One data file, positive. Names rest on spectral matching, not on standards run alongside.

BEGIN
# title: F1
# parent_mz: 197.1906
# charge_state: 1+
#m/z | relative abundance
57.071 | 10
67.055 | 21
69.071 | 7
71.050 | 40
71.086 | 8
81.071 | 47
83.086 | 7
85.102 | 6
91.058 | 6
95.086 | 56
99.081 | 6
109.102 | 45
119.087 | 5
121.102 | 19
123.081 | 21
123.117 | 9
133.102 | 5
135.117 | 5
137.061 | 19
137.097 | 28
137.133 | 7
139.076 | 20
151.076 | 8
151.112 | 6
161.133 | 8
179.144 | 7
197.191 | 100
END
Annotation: The ion is C13H25O+. Possibly formed in the source. Elutes at 1119 s.
Peaks:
  57.071 C4H9+
  67.055 C5H7+
  69.071 C5H9+
  71.050 C4H7O+
  71.086 C5H11+
  81.071 C6H9+
  83.086 C6H11+
  85.102 C6H13+
  95.086 C7H11+
  99.081 C6H11O+
  109.102 C8H13+
  123.117 C9H15+
  135.117 C10H15+
  137.133 C10H17+
  197.191 C13H25O+ (precursor)

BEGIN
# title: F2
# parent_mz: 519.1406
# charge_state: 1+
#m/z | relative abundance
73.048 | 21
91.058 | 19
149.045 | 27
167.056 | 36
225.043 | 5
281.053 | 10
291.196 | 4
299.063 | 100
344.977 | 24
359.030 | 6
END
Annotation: Unassigned. Elutes at 1122 s.

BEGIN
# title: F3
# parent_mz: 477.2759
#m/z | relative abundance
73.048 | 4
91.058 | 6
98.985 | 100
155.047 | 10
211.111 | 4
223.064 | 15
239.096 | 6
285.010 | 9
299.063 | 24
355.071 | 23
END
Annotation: Unknown. Elutes at 1124 s.

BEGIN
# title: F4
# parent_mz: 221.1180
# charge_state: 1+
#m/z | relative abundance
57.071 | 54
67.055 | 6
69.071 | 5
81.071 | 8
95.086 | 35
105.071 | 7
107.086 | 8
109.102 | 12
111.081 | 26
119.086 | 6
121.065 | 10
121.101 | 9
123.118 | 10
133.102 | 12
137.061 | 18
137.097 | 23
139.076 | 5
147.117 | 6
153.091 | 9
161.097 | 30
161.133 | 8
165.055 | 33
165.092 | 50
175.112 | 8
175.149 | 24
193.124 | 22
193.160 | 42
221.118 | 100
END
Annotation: The ion is C13H17O3+. Elutes at 1126 s.
Peaks:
  57.071 C4H9+
  67.055 C5H7+
  69.071 C5H9+
  81.071 C6H9+
  95.086 C7H11+
  105.071 C8H9+
  107.086 C8H11+
  109.102 C8H13+
  111.081 C7H11O+
  119.086 C9H11+
  121.065 C8H9O+
  121.101 C9H13+
  123.118 C9H15+
  133.102 C10H13+
  137.061 C8H9O2+
  137.097 C9H13O+
  139.076 C8H11O2+
  147.117 C11H15+
  153.091 C9H13O2+
  161.097 C11H13O+
  165.055 C9H9O3+
  165.092 C10H13O2+
  175.112 C12H15O+
  193.124 C12H17O2+
  221.118 C13H17O3+ (precursor)

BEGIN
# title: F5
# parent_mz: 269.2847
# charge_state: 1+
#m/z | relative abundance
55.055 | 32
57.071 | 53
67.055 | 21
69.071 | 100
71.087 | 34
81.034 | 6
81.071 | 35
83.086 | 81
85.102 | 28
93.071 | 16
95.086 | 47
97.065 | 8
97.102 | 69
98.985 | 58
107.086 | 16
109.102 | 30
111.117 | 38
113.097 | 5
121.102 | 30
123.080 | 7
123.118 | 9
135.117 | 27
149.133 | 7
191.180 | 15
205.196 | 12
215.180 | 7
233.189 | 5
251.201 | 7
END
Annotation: Ion C18H37O+, likely [M+H]+ of C18H36O; structure open. Elutes at 1130 s.
Peaks:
  55.055 C4H7+
  57.071 C4H9+
  67.055 C5H7+
  69.071 C5H9+
  71.087 C5H11+
  81.071 C6H9+
  83.086 C6H11+
  85.102 C6H13+
  95.086 C7H11+
  97.102 C7H13+
  109.102 C8H13+
  111.117 C8H15+
  113.097 C7H13O+
  123.118 C9H15+

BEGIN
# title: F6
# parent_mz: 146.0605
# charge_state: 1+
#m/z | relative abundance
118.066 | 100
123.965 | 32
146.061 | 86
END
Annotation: The ion is C9H8NO+. Elutes at 1144 s.
Peaks:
  118.066 C8H8N+
  146.061 C9H8NO+ (precursor)

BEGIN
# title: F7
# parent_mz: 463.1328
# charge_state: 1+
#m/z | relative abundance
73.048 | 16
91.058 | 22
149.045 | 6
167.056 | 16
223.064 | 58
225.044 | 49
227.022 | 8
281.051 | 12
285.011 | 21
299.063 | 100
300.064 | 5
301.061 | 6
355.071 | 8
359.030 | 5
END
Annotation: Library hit: CC1CN(c2ccc(OC(F)(F)F)cc2)CC(C)N1S(=O)(=O)c1cccc2c1CC(C(=O)O)C2; C23H25F3N2O5S; [M+H-2H2O]+. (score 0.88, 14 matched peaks). Elutes at 1145 s.
Peaks:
  91.058 C4H11S+
  299.063 C16H13NO3S+•
  355.071 C19H10F3N2O2+
  359.030 C17H9F2N2O3S+

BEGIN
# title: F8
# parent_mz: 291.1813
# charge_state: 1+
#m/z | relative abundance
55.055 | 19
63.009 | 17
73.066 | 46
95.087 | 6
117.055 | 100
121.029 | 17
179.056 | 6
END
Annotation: Ion C14H27O6+, likely [M+H]+ of C14H26O6; structure open. Elutes at 1149 s.
Peaks:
  55.055 C4H7+
  63.009 CH3O3+
  73.066 C4H9O+
  95.087 C7H11+
  117.055 C5H9O3+
  121.029 C7H5O2+
  179.056 C6H11O6+
Chance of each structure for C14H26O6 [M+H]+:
  0.08 CC(OC(=O)OC(C)(C)C)C(C)OC(=O)OC(C)(C)C
  0.04 CC(C)COC(=O)OC(C)C(C)OC(=O)OCC(C)C
  0.04 butan-2-yl 3-butan-2-yloxycarbonyloxybutan-2-yl carbonate, CCC(C)OC(=O)OC(C)C(C)OC(=O)OC(C)CC
  0.84 not listed

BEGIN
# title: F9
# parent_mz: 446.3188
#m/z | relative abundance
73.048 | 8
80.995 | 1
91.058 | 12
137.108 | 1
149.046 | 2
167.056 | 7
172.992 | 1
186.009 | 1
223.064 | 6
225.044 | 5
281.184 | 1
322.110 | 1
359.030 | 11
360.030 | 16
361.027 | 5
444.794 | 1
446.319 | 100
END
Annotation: Unknown. Elutes at 1149 s.

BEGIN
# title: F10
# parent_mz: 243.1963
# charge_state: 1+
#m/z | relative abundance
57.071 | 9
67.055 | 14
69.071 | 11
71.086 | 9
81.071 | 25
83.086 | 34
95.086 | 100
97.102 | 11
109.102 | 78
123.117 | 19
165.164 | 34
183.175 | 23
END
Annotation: The ion is C14H27O3+. Elutes at 1150 s.
Peaks:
  57.071 C4H9+
  67.055 C5H7+
  69.071 C5H9+
  71.086 C5H11+
  81.071 C6H9+
  83.086 C6H11+
  95.086 C7H11+
  97.102 C7H13+
  109.102 C8H13+
  123.117 C9H15+
  165.164 C12H21+
  183.175 C12H23O+
Chance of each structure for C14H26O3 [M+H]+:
  0.15 [(Z)-12-hydroxydodec-9-enyl] acetate, CC(=O)OCCCCCCCCC=CCCO
  0.85 not listed

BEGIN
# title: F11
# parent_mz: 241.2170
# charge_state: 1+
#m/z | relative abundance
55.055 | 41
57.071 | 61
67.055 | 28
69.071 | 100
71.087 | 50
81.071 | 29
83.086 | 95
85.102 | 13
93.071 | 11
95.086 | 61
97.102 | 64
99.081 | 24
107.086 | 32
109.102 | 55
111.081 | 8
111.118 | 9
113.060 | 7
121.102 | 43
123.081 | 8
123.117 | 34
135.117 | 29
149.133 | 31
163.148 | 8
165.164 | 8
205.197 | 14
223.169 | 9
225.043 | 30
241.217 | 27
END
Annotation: The ion is C15H29O2+. Elutes at 1150 s.
Peaks:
  55.055 C4H7+
  57.071 C4H9+
  67.055 C5H7+
  69.071 C5H9+
  71.087 C5H11+
  81.071 C6H9+
  83.086 C6H11+
  85.102 C6H13+
  93.071 C7H9+
  95.086 C7H11+
  97.102 C7H13+
  99.081 C6H11O+
  107.086 C8H11+
  109.102 C8H13+
  111.081 C7H11O+
  111.118 C8H15+
  113.060 C6H9O2+
  121.102 C9H13+
  123.081 C8H11O+
  123.117 C9H15+
  163.148 C12H19+
  165.164 C12H21+
  241.217 C15H29O2+ (precursor)

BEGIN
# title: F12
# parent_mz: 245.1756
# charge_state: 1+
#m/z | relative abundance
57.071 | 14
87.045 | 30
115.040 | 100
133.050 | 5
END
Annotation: Ion C13H25O4+, likely [M+H]+ of C13H24O4; structure open. Class: Fatty Acyls. Elutes at 1154 s.
Peaks:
  57.071 C4H9+
  87.045 C4H7O2+
  115.040 C5H7O3+
  133.050 C5H9O4+

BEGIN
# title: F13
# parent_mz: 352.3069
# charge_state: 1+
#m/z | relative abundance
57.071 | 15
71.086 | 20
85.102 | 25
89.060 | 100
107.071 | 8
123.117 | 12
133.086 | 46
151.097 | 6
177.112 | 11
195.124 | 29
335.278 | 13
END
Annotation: Ion C18H42NO5+, likely [M+NH4]+ of C18H38O5; structure open. Class: Organooxygen compounds. Elutes at 1154 s.
Peaks:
  57.071 C4H9+
  71.086 C5H11+
  85.102 C6H13+
  107.071 C4H11O3+
  123.117 C9H15+
  151.097 C6H15O4+
  195.124 C8H19O5+
Chance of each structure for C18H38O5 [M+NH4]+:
  0.20 2-[2-[2-(2-decoxyethoxy)ethoxy]ethoxy]ethanol, CCCCCCCCCCOCCOCCOCCOCCO
  0.05 2-[2-[2-[2-(8-methylnonoxy)ethoxy]ethoxy]ethoxy]ethanol, CC(C)CCCCCCCOCCOCCOCCOCCO
  0.75 not listed

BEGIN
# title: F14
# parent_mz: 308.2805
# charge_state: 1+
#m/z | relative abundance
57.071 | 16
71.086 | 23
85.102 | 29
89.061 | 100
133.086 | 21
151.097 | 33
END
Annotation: Ion C16H38NO4+, likely [M+NH4]+ of C16H34O4; structure open. Class: Organooxygen compounds. Elutes at 1156 s.
Peaks:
  57.071 C4H9+
  71.086 C5H11+
  85.102 C6H13+
  151.097 C6H15O4+
Chance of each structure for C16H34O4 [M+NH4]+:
  0.49 2-[2-(2-decoxyethoxy)ethoxy]ethanol, CCCCCCCCCCOCCOCCOCCO
  0.14 2-[2-[2-(8-methylnonoxy)ethoxy]ethoxy]ethanol, CC(C)CCCCCCCOCCOCCOCCO
  0.06 2-[2-[2-(3-methylnonoxy)ethoxy]ethoxy]ethanol, CCCCCCC(C)CCOCCOCCOCCO
  0.04 2-[2-[2-(7-methylnonoxy)ethoxy]ethoxy]ethanol, CCC(C)CCCCCCOCCOCCOCCO
  0.27 not listed

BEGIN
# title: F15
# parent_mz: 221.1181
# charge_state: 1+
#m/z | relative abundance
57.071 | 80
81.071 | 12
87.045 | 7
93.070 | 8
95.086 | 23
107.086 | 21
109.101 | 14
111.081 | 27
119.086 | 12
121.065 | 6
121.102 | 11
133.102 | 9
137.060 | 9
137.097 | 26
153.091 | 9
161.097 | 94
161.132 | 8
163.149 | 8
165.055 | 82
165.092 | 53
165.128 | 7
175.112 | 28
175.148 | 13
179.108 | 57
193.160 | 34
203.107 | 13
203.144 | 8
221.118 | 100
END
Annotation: The ion is C13H17O3+. Elutes at 1158 s.
Peaks:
  57.071 C4H9+
  81.071 C6H9+
  87.045 C4H7O2+
  93.070 C7H9+
  95.086 C7H11+
  107.086 C8H11+
  109.101 C8H13+
  111.081 C7H11O+
  119.086 C9H11+
  121.065 C8H9O+
  121.102 C9H13+
  133.102 C10H13+
  137.060 C8H9O2+
  137.097 C9H13O+
  153.091 C9H13O2+
  161.097 C11H13O+
  165.055 C9H9O3+
  165.092 C10H13O2+
  165.128 C11H17O+
  175.112 C12H15O+
  179.108 C11H15O2+
  203.107 C13H15O2+
  221.118 C13H17O3+ (precursor)

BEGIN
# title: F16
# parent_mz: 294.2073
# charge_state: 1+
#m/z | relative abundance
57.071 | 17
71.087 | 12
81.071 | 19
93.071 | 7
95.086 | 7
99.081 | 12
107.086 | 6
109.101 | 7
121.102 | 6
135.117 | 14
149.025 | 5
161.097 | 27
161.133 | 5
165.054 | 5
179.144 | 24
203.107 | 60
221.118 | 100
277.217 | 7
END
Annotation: Ion C17H28NO3+, likely [M+NH4]+ of C17H24O3; structure open. Elutes at 1159 s.
Peaks:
  57.071 C4H9+
  71.087 C5H11+
  81.071 C6H9+
  93.071 C7H9+
  95.086 C7H11+
  99.081 C6H11O+
  107.086 C8H11+
  109.101 C8H13+
  121.102 C9H13+
  135.117 C10H15+
  149.025 C8H5O3+
  161.097 C11H13O+
  161.133 C12H17+
  179.144 C12H19O+
  221.118 C13H17O3+

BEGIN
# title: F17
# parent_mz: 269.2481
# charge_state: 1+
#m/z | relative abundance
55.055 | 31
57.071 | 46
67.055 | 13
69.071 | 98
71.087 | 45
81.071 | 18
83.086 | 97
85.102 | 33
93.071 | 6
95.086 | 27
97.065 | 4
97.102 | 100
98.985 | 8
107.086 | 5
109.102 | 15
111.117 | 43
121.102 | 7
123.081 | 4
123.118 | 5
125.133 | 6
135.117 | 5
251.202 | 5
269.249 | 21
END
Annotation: The ion is C17H33O2+. Elutes at 1160 s.
Peaks:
  55.055 C4H7+
  57.071 C4H9+
  67.055 C5H7+
  69.071 C5H9+
  71.087 C5H11+
  81.071 C6H9+
  83.086 C6H11+
  85.102 C6H13+
  93.071 C7H9+
  95.086 C7H11+
  97.065 C6H9O+
  97.102 C7H13+
  107.086 C8H11+
  109.102 C8H13+
  111.117 C8H15+
  121.102 C9H13+
  123.081 C8H11O+
  123.118 C9H15+
  125.133 C9H17+
  135.117 C10H15+
  269.249 C17H33O2+ (precursor)
Chance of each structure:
  0.09 [(Z)-pentadec-11-enyl] acetate, CCCC=CCCCCCCCCCCOC(C)=O as [M+H]+
  0.04 CCCCCCCCCCCCCC(O)COC(C)=O as [M+H-H2O]+ (in silico)
  0.87 not listed

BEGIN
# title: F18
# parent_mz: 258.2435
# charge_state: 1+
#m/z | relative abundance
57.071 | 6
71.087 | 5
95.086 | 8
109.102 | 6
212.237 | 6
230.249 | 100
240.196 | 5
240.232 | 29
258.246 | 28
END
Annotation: The ion is C15H32NO2+. Elutes at 1160 s.
Peaks:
  57.071 C4H9+
  71.087 C5H11+
  95.086 C7H11+
  109.102 C8H13+
  230.249 C14H32NO+
  240.232 C15H30NO+
  258.246 C15H32NO2+ (precursor)

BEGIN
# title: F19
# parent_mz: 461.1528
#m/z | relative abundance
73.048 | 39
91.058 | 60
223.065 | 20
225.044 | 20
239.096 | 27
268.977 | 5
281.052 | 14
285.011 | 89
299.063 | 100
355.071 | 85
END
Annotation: Unknown. Elutes at 1161 s.

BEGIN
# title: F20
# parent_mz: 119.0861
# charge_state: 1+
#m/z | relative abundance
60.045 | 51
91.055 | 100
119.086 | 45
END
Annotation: The ion is C9H11+. Possibly formed in the source. Elutes at 1161 s.
Peaks:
  91.055 C7H7+
  119.086 C9H11+ (precursor)

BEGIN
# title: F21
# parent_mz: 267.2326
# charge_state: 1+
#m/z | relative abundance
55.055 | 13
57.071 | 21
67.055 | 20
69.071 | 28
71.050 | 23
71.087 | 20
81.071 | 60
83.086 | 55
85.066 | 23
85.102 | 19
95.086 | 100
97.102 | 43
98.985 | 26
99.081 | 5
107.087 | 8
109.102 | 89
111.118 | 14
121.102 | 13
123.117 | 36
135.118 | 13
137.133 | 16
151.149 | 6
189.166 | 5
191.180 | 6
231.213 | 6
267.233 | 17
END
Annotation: The ion is C17H31O2+. Elutes at 1170 s.
Peaks:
  55.055 C4H7+
  57.071 C4H9+
  67.055 C5H7+
  69.071 C5H9+
  71.050 C4H7O+
  71.087 C5H11+
  81.071 C6H9+
  83.086 C6H11+
  85.066 C5H9O+
  85.102 C6H13+
  95.086 C7H11+
  97.102 C7H13+
  99.081 C6H11O+
  107.087 C8H11+
  109.102 C8H13+
  111.118 C8H15+
  121.102 C9H13+
  123.117 C9H15+
  135.118 C10H15+
  137.133 C10H17+
  151.149 C11H19+
  191.180 C14H23+
  231.213 C17H27+
  267.233 C17H31O2+ (precursor)

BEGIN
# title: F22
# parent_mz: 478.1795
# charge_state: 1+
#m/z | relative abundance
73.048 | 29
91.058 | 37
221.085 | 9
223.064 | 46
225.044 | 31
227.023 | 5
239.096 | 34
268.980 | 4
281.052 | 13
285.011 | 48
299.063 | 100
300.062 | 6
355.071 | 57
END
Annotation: Unassigned. Elutes at 1171 s.

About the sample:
Organism or sample type: Mus musculus
Acquired on: Q-Exactive
Study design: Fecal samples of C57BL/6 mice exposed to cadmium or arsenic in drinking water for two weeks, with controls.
This injection: time: 2 weeks exposure; material: feces; strain: C57BL/6; method: nanoLC Q-Exactive positive DDA; medium: drinking water
Title: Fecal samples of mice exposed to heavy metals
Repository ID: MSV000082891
